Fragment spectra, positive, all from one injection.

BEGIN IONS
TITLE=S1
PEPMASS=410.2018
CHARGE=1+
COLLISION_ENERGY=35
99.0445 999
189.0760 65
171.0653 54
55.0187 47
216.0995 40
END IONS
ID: Ion C17H32NO10+, likely [M+NH4]+ of C17H28O10; structure open. Likely class: Carboxylic acids and derivatives. Estimated probability 0.96. Observed at 1.6 min.
Peak formulas, by exact mass: m/z 55.0187 C3H3O+; m/z 99.0445 C5H7O2+; m/z 171.0653 C8H11O4+; m/z 189.0760 C8H13O5+
Ranked candidates for C17H28O10 [M+NH4]+: C=CC(=O)OCCOCCOCCOCCOCCOC(=O)CCC(=O)O (0.18); something else (0.82)

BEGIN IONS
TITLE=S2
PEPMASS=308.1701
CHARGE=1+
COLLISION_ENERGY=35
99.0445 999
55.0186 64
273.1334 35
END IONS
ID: Ion C13H26NO7+, likely [M+NH4]+ of C13H22O7; structure open. Likely class: Carboxylic acids and derivatives. Estimated probability 0.99. Observed at 1.7 min.
Peak formulas, by exact mass: m/z 55.0186 C3H3O+; m/z 99.0445 C5H7O2+

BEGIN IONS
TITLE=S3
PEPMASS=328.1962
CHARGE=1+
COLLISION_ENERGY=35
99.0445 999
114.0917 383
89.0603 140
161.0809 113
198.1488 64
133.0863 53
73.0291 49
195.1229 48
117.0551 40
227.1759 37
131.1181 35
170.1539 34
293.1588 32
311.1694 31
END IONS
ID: Ion formula C13H30NO8+; adduct and structure open. Likely class: Carboxylic acids and derivatives. Estimated probability 0.99. Observed at 1.8 min.
Peak formulas, by exact mass: m/z 73.0291 C3H5O2+; m/z 89.0603 C4H9O2+; m/z 99.0445 C5H7O2+; m/z 117.0551 C5H9O3+; m/z 133.0863 C6H13O3+; m/z 161.0809 C7H13O4+; m/z 195.1229 C8H19O5+; m/z 198.1488 C11H20NO2+

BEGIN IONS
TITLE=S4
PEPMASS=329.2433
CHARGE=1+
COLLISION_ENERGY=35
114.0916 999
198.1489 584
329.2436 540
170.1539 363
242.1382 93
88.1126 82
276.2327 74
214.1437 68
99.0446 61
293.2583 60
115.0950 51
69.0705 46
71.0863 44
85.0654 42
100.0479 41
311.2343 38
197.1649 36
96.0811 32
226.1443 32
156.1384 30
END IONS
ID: Ion C17H33N2O4+, likely [M+H]+ of C17H32N2O4; structure open. Estimated probability 0.97. Observed at 1.9 min.
Peak formulas, by exact mass: m/z 69.0705 C5H9+; m/z 71.0863 C5H11+; m/z 85.0654 C5H9O+; m/z 88.1126 C5H14N+; m/z 99.0446 C5H7O2+; m/z 114.0916 C6H12NO+; m/z 170.1539 C10H20NO+; m/z 198.1489 C11H20NO2+; m/z 214.1437 C11H20NO3+; m/z 329.2436 precursor
Ranked candidates for C17H32N2O4 [M+H]+: CCCCCNC(=O)CCCCC(=O)NCCCCCC(=O)O (in silico) (0.21); something else (0.79)

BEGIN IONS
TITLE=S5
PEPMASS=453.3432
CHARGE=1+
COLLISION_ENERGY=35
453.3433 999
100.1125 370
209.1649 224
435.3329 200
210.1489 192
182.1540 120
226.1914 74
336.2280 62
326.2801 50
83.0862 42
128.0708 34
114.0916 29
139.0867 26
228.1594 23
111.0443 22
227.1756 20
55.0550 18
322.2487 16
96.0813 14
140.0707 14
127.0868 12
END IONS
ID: Ion formula C24H45N4O4+; adduct and structure open. Likely class: Lactams. Estimated probability 0.99. Observed at 2.2 min.
Peak formulas, by exact mass: m/z 55.0550 C4H7+; m/z 83.0862 C6H11+; m/z 100.1125 C6H14N+; m/z 111.0443 C6H7O2+; m/z 114.0916 C6H12NO+; m/z 128.0708 C6H10NO2+; m/z 139.0867 C7H11N2O+; m/z 182.1540 C11H20NO+; m/z 209.1649 C12H21N2O+; m/z 210.1489 C12H20NO2+; m/z 226.1914 C12H24N3O+; m/z 227.1756 C12H23N2O2+; m/z 228.1594 C12H22NO3+; m/z 435.3329 C24H43N4O3+; m/z 453.3433 precursor

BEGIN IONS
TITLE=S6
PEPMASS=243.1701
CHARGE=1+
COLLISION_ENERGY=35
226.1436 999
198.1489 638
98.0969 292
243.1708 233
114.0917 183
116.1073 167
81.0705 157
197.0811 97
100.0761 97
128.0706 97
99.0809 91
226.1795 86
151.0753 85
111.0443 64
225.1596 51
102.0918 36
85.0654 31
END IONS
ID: Ion formula C12H23N2O3+; adduct and structure open. Estimated probability 1.00. Observed at 2.2 min.
Peak formulas, by exact mass: m/z 81.0705 C6H9+; m/z 98.0969 C6H12N+; m/z 99.0809 C6H11O+; m/z 100.0761 C5H10NO+; m/z 111.0443 C6H7O2+; m/z 114.0917 C6H12NO+; m/z 116.1073 C6H14NO+; m/z 128.0706 C6H10NO2+; m/z 151.0753 C9H11O2+; m/z 198.1489 C11H20NO2+; m/z 225.1596 C12H21N2O2+; m/z 226.1436 C12H20NO3+; m/z 243.1708 precursor
Ranked candidates for C12H22N2O3 [M+H]+: NC(=O)CCCCC(=O)NCCCCCC=O (in silico) (0.11); something else (0.89)

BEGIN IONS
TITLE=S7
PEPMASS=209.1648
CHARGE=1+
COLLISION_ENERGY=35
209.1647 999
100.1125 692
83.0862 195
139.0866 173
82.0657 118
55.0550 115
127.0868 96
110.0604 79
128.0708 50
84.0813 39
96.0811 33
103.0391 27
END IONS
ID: Ion formula C12H21N2O+; adduct and structure open. Estimated probability 1.00. Observed at 2.3 min.
Peak formulas, by exact mass: m/z 55.0550 C4H7+; m/z 82.0657 C5H8N+; m/z 83.0862 C6H11+; m/z 84.0813 C5H10N+; m/z 96.0811 C6H10N+; m/z 100.1125 C6H14N+; m/z 110.0604 C6H8NO+; m/z 127.0868 C6H11N2O+; m/z 139.0866 C7H11N2O+; m/z 209.1647 precursor

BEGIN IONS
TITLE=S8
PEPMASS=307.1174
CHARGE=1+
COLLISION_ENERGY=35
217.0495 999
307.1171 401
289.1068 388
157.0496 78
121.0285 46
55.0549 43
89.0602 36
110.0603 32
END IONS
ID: Ion C16H19O6+, likely [M+H]+ of C16H18O6; structure open. Estimated probability 0.92. Observed at 2.3 min.
Peak formulas, by exact mass: m/z 55.0549 C4H7+; m/z 121.0285 C7H5O2+; m/z 157.0496 C7H9O4+; m/z 217.0495 C12H9O4+; m/z 307.1171 precursor

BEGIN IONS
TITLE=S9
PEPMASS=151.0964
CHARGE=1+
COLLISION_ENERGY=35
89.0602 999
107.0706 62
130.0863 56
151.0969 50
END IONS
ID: Ion formula C6H15O4+; adduct and structure open. Likely class: Organooxygen compounds. Estimated probability 1.00. Observed at 2.4 min.
Peak formulas, by exact mass: m/z 89.0602 C4H9O2+; m/z 107.0706 C4H11O3+; m/z 151.0969 precursor

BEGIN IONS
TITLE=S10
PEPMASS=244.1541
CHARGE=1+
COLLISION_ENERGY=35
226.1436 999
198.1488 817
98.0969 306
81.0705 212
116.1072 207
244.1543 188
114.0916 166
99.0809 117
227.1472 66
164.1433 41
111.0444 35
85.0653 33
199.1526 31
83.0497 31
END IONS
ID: Ion formula C12H22NO4+; adduct and structure open. Estimated probability 1.00. Observed at 2.4 min.
Peak formulas, by exact mass: m/z 81.0705 C6H9+; m/z 98.0969 C6H12N+; m/z 99.0809 C6H11O+; m/z 114.0916 C6H12NO+; m/z 116.1072 C6H14NO+; m/z 164.1433 C11H18N+; m/z 198.1488 C11H20NO2+; m/z 226.1436 C12H20NO3+; m/z 244.1543 precursor

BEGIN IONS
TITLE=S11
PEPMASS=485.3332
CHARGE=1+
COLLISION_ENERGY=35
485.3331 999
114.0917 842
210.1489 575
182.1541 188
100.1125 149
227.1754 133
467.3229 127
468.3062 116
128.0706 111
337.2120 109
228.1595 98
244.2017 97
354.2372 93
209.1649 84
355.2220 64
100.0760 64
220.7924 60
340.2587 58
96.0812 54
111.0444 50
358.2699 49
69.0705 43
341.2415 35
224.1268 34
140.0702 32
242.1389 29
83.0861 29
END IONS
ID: Ion C24H45N4O6+, likely [M+H]+ of C24H44N4O6; structure open. Likely class: Fatty Acyls. Estimated probability 0.98. Observed at 2.4 min.
Peak formulas, by exact mass: m/z 69.0705 C5H9+; m/z 96.0812 C6H10N+; m/z 100.0760 C5H10NO+; m/z 100.1125 C6H14N+; m/z 111.0444 C6H7O2+; m/z 114.0917 C6H12NO+; m/z 128.0706 C6H10NO2+; m/z 182.1541 C11H20NO+; m/z 209.1649 C12H21N2O+; m/z 210.1489 C12H20NO2+; m/z 227.1754 C12H23N2O2+; m/z 228.1595 C12H22NO3+; m/z 341.2415 C13H33N4O6+; m/z 467.3229 C24H43N4O5+; m/z 485.3331 precursor

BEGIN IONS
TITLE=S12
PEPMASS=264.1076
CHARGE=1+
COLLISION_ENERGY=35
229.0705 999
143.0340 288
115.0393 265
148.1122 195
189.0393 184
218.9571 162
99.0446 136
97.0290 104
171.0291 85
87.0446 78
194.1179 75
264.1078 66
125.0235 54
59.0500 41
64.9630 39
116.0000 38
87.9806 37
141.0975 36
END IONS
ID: Ion C10H18NO7+, likely [M+NH4]+ of C10H14O7; structure open. Estimated probability 0.91. Observed at 2.5 min.
Peak formulas, by exact mass: m/z 59.0500 C3H7O+; m/z 87.0446 C4H7O2+; m/z 97.0290 C5H5O2+; m/z 99.0446 C5H7O2+; m/z 115.0393 C5H7O3+; m/z 125.0235 C6H5O3+; m/z 143.0340 C6H7O4+; m/z 171.0291 C7H7O5+; m/z 189.0393 C7H9O6+; m/z 229.0705 C10H13O6+; m/z 264.1078 precursor

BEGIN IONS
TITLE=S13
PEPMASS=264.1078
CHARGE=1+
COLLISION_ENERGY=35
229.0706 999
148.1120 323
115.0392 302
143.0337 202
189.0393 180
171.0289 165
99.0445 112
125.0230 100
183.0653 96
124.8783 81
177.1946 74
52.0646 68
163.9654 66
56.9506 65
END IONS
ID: Ion C10H18NO7+, likely [M+NH4]+ of C10H14O7; structure open. Estimated probability 0.91. Observed at 3.1 min.
Peak formulas, by exact mass: m/z 99.0445 C5H7O2+; m/z 115.0392 C5H7O3+; m/z 125.0230 C6H5O3+; m/z 143.0337 C6H7O4+; m/z 171.0289 C7H7O5+; m/z 183.0653 C9H11O4+; m/z 189.0393 C7H9O6+; m/z 229.0706 C10H13O6+

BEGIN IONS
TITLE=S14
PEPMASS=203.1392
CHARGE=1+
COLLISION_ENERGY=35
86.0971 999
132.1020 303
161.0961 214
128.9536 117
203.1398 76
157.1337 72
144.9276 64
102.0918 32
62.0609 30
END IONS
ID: Ion C9H19N2O3+, likely [M+H]+ of C9H18N2O3; structure open. Likely class: Carboxylic acids and derivatives. Estimated probability 0.98. Observed at 3.1 min.
Peak formulas, by exact mass: m/z 86.0971 C5H12N+; m/z 132.1020 C6H14NO2+; m/z 157.1337 C8H17N2O+; m/z 203.1398 precursor
Ranked candidates for C9H18N2O3 [M+H]+: Ala-Ile, CCC(C)C(NC(=O)C(C)N)C(=O)O (0.11); Ala-Leu, CC(C)CC(NC(=O)C(C)N)C(=O)O (0.06); something else (0.83)

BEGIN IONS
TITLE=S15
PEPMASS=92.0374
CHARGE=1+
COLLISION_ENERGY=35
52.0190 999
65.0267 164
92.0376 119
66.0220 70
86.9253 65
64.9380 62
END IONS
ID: Unknown. Observed at 3.2 min.

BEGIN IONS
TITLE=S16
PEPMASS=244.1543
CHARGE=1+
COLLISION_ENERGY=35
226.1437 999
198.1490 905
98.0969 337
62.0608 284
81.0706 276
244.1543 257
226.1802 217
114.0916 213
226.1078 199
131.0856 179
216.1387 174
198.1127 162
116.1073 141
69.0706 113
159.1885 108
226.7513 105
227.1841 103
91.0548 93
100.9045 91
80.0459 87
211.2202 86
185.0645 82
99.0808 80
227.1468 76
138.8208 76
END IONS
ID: Ion formula C12H22NO4+; adduct and structure open. Estimated probability 1.00. Observed at 3.3 min.
Peak formulas, by exact mass: m/z 62.0608 C2H8NO+; m/z 69.0706 C5H9+; m/z 81.0706 C6H9+; m/z 91.0548 C7H7+; m/z 98.0969 C6H12N+; m/z 99.0808 C6H11O+; m/z 114.0916 C6H12NO+; m/z 116.1073 C6H14NO+; m/z 131.0856 C10H11+; m/z 198.1127 C10H16NO3+; m/z 198.1490 C11H20NO2+; m/z 226.1437 C12H20NO3+; m/z 244.1543 precursor

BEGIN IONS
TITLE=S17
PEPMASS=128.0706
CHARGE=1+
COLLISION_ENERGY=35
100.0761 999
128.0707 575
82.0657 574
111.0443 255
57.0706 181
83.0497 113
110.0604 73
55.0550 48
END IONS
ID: Ion formula C6H10NO2+; adduct and structure open. Estimated probability 0.98. Observed at 4.0 min.
Peak formulas, by exact mass: m/z 55.0550 C4H7+; m/z 57.0706 C4H9+; m/z 82.0657 C5H8N+; m/z 83.0497 C5H7O+; m/z 100.0761 C5H10NO+; m/z 110.0604 C6H8NO+; m/z 111.0443 C6H7O2+; m/z 128.0707 precursor

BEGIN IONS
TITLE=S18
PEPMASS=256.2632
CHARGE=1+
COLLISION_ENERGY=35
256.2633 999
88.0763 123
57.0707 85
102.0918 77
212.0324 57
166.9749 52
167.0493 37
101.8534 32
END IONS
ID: Ion formula C16H34NO+; adduct and structure open. Estimated probability 0.99. Observed at 4.8 min.
Peak formulas, by exact mass: m/z 57.0707 C4H9+; m/z 88.0763 C4H10NO+; m/z 102.0918 C5H12NO+; m/z 256.2633 precursor
Ranked candidates for C16H33NO [M+H]+: 4-Dodecylmorpholine, CCCCCCCCCCCCN1CCOCC1 (0.49); Palmitamide, CCCCCCCCCCCCCCCC(N)=O (0.11); something else (0.40)

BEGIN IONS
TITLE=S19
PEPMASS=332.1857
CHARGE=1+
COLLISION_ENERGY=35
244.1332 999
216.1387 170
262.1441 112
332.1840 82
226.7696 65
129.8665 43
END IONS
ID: Ion formula C19H26NO4+; adduct and structure open. Estimated probability 0.93. Observed at 5.2 min.
Peak formulas, by exact mass: m/z 216.1387 C14H18NO+; m/z 244.1332 C15H18NO2+; m/z 262.1441 C15H20NO3+; m/z 332.1840 precursor
Ranked candidates for C19H25NO4 [M+H]+: CCOC(=O)C=CC1(C)Cc2c(C)c(NC(C)=O)c(C)c(C)c2O1 (0.14); something else (0.86)

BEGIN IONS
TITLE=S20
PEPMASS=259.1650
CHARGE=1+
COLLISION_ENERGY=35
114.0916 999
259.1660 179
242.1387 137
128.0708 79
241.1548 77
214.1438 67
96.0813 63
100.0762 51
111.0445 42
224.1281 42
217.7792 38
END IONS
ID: Ion C12H23N2O4+, likely [M+H]+ of C12H22N2O4; structure open. Likely class: Fatty Acyls. Estimated probability 0.97. Observed at 5.5 min.
Peak formulas, by exact mass: m/z 96.0813 C6H10N+; m/z 100.0762 C5H10NO+; m/z 111.0445 C6H7O2+; m/z 114.0916 C6H12NO+; m/z 128.0708 C6H10NO2+; m/z 214.1438 C11H20NO3+; m/z 224.1281 C12H18NO3+; m/z 241.1548 C12H21N2O3+; m/z 242.1387 C12H20NO4+; m/z 259.1660 precursor
Ranked candidates for C12H22N2O4 [M+H]+: NC(=O)CCCCCNC(=O)CCCCC(=O)O (in silico) (0.15); something else (0.85)

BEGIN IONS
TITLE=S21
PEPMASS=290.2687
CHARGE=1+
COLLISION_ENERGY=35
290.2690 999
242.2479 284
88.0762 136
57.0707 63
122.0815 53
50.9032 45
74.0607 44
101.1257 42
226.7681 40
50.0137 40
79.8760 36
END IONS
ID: Ion formula C16H36NO3+; adduct and structure open. Estimated probability 0.96. Observed at 5.7 min.
Peak formulas, by exact mass: m/z 57.0707 C4H9+; m/z 74.0607 C3H8NO+; m/z 88.0762 C4H10NO+; m/z 122.0815 C4H12NO3+; m/z 242.2479 C15H32NO+; m/z 290.2690 precursor
Ranked candidates for C16H36NO3 [M]+: dodecyl-hydroxy-bis(2-hydroxyethyl)azanium, CCCCCCCCCCCC[N+](O)(CCO)CCO (0.15); CCCCCCCCCCCC[N+](CO)(CO)CCO (in silico) (0.04); something else (0.81)

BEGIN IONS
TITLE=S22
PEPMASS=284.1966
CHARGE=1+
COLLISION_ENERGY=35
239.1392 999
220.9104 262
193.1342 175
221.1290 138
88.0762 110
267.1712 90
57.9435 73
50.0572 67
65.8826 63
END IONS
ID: Best ion formula, uncertain: C14H26N3O3+. Estimated probability 0.86. Observed at 6.0 min.
Peak formulas, by exact mass: m/z 88.0762 C4H10NO+; m/z 193.1342 C11H17N2O+; m/z 221.1290 C12H17N2O2+; m/z 239.1392 C12H19N2O3+; m/z 267.1712 C14H23N2O3+

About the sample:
Mass spectrometer: Q Exactive
Study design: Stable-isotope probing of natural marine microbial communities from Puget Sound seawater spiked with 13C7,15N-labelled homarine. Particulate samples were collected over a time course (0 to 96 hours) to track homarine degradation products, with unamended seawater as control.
Sample: material: marine particulate matter on filter; dose: 90 nM; method: HILIC positive mode DDA; setting: Puget Sound seawater, 8 m depth, summer; latitude and longitude as deposited: 48.15 N, 123.01 W; treatment: 13C7,15N-labelled homarine; time: 0 hours
Project: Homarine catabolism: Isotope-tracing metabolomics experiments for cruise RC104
